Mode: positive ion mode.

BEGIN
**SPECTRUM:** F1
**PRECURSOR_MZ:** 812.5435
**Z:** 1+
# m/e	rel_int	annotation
86.0965	0.04	C5H12N+
124.9992	0.02
184.0731	1.00	C5H15NO4P+
185.0772	0.02
END
The ion is C44H79NO10P+. Likely class: Glycerophospholipids. RT 6.6 min. CE 30.

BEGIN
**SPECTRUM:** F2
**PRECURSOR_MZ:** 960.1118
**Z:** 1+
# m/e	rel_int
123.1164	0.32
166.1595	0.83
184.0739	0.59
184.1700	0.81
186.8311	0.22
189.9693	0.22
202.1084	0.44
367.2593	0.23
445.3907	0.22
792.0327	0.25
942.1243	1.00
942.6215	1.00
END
No annotation. RT 6.6 min. CE 30.

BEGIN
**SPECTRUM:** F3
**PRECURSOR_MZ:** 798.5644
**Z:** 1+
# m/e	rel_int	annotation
86.0963	0.05	C5H12N+
146.9814	0.05
184.0732	1.00	C5H15NO4P+
185.0766	0.02
615.4351	0.08
739.4369	0.03
798.5594	0.04	precursor
END
[M+H]+ of PC 36:4;O, C44H80NO9P. RT 6.7 min. CE 30.

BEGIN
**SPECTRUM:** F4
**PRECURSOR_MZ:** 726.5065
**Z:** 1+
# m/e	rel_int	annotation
86.0962	0.03
184.0732	1.00	C5H15NO4P+
END
C40H73NO8P+; most likely C40H72NO8P as [M+H]+. No structure assigned. Likely class: Glycerophospholipids. RT 6.6 min. CE 30.

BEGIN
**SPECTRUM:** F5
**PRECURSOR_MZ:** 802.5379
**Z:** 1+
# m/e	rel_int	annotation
86.0962	0.03
184.0732	1.00	C5H15NO4P+
185.0754	0.03
END
Fragments are those of a phosphatidylcholine. Mass fits PC 38:8, C46H76NO8P, as [M+H]+. Only the total of carbons and double bonds is known. RT 6.6 min. CE 30.

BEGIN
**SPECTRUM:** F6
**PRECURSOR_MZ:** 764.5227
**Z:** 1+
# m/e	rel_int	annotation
86.0965	0.03
184.0732	1.00	C5H15NO4P+
END
The ion is C43H75NO8P+. Likely class: Glycerophospholipids. RT 6.6 min. CE 30.

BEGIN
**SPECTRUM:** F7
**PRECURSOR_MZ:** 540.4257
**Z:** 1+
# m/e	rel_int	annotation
60.0474	0.02
81.0696	0.03
102.0912	0.05	C5H12NO+
123.1166	0.27	C9H15+
283.2629	0.15	C18H35O2+
300.2884	0.04
340.3209	1.00	C21H42NO2+
341.3246	0.03
366.3364	0.04	C23H44NO2+
540.4255	0.41	precursor
END
The ion is C31H58NO6+. Likely class: Fatty Acyls. RT 6.6 min. CE 30.

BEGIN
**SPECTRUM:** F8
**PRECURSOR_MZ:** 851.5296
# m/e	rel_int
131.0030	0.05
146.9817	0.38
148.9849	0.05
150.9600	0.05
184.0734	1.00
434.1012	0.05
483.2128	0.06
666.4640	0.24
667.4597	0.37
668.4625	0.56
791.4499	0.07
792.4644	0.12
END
Not annotated. RT 6.5 min. CE 30.

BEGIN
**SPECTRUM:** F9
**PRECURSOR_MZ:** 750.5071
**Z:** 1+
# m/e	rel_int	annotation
139.8986	0.06
147.1186	0.06
164.1675	0.06
184.0732	1.00	C5H15NO4P+
535.3785	0.07
638.3710	0.07
END
Fragments are those of a phosphatidylcholine. Mass fits PC 34:6, C42H72NO8P, as [M+H]+. Only the total of carbons and double bonds is known. RT 6.5 min. CE 30.

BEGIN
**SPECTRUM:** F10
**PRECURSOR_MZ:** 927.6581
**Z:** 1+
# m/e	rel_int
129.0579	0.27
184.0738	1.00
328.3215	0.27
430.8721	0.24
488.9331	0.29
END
Unknown. RT 6.6 min. CE 30.

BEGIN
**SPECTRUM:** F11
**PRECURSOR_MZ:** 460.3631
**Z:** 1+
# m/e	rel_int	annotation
95.0852	0.11	C7H11+
97.1012	0.08	C7H13+
159.0648	1.00	C7H11O4+
197.8143	0.06
383.3147	0.67	C23H43O4+ (loss of C2H7NO2)
END
The ion is C25H50NO6+. Likely class: Glycerolipids. RT 6.6 min. CE 30.

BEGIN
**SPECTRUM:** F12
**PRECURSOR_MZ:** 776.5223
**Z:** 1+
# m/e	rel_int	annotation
86.0963	0.03
184.0732	1.00	C5H15NO4P+
END
C44H75NO8P+; most likely C44H74NO8P as [M+H]+. No structure assigned. Likely class: Glycerophospholipids. RT 6.6 min. CE 30.

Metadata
Species: Caenorhabditis elegans
MS platform: Thermo Orbitrap ID-X Tribrid
Method: positive mode lipidomics, C18
Genotype: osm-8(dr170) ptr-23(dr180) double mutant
Material: whole worms (day 1 adults)
Medium: NGM plates with OP50, 51 mM NaCl
Time: day 1 adult
This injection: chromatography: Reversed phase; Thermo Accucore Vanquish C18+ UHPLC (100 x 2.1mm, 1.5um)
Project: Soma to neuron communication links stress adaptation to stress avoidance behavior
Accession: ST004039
